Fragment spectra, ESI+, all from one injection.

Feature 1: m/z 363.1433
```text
58.065 7
91.054 14 [C7H7+]
107.085 5 [C8H11+]
167.070 100 [C9H11O3+]
168.074 7
318.109 22 [C17H18O6+•]
333.133 5 [C18H21O6+ loss of CH2O]
```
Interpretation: Ion formula C19H23O7+; adduct and structure open. RT = 4.7 min

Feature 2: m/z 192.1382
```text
100.076 6 [C5H10NO+ loss of C7H8]
105.070 9 [C8H9+ loss of C4H9NO]
119.049 78 [C8H7O+ loss of C4H11N]
120.052 3
133.065 14 [C9H9O+ loss of C3H9N]
133.101 4 [C10H13+ loss of C2H5NO]
161.060 29
192.138 100 [C12H18NO+ precursor]
```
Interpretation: Ion formula C12H18NO+; adduct and structure open. RT = 4.7 min

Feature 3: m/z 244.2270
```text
57.070 5 [C4H9+]
58.065 11 [C3H8N+]
71.086 2 [C5H11+]
85.101 2 [C6H13+]
97.101 1 [C7H13+]
104.071 21 [C4H10NO2+]
125.096 2 [C8H13O+]
189.112 1
226.180 2
244.227 100 [C14H30NO2+ precursor]
```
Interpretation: Ion C14H30NO2+, likely [M+H]+ of C14H29NO2; structure open. Likely class: Carboxylic acids and derivatives. RT = 4.6 min.
Ranked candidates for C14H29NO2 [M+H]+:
- carboxymethyl-decyl-dimethylazanium, CCCCCCCCCC[N+](C)(C)CC(=O)[O-] (0.17)
- CCCCCCCCC(C)NC(CC)C(=O)O (in silico) (0.03)
- other (0.80)

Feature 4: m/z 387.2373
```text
55.055 32 [C4H7+]
67.054 11 [C5H7+]
69.034 6 [C4H5O+]
69.070 7 [C5H9+]
79.054 19 [C6H7+]
81.070 12 [C6H9+]
83.085 30 [C6H11+]
97.101 91 [C7H13+]
107.085 29 [C8H11+]
125.096 100 [C8H13O+]
126.099 5
135.080 6 [C9H11O+]
143.107 13 [C8H15O2+]
153.091 8 [C9H13O2+]
167.070 6 [C9H11O3+]
171.101 10 [C9H15O3+]
189.112 66 [C9H17O4+]
199.133 8 [C11H19O3+]
227.127 13 [C12H19O4+]
245.138 6 [C12H21O5+]
369.227 7 [C20H33O6+ loss of H2O]
387.237 62 [C20H35O7+ precursor]
```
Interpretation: Ion formula C20H35O7+; adduct and structure open. RT = 4.6 min

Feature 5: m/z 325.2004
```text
59.049 24 [C3H7O+]
71.049 37 [C4H7O+]
81.070 21 [C6H9+]
87.044 17 [C4H7O2+]
93.070 16 [C7H9+]
95.049 17 [C6H7O+]
95.085 20 [C7H11+]
97.065 16 [C6H9O+]
99.044 100 [C5H7O2+]
99.080 18 [C6H11O+]
107.086 23 [C8H11+]
109.065 20 [C7H9O+]
109.101 19 [C8H13+]
123.080 22 [C8H11O+]
125.096 35 [C8H13O+]
137.096 17 [C9H13O+]
151.111 17 [C10H15O+]
155.143 37 [C10H19O+]
165.091 37 [C10H13O2+]
289.179 17 [C18H25O3+ loss of 2 H2O]
307.190 23 [C18H27O4+ loss of H2O]
325.199 32 [C18H29O5+ precursor]
```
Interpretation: Ion formula C18H29O5+; adduct and structure open. RT = 4.7 min

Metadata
Source given for the study: built environment
Mass spectrometer: Q Exactive
Setting: research building
Material: cloth surface swab
Extract: 50% ethanol
Surface location: floor_lab
Method: C18 positive ESI Q Exactive Plus
Title: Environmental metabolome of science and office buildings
Keywords: built environment
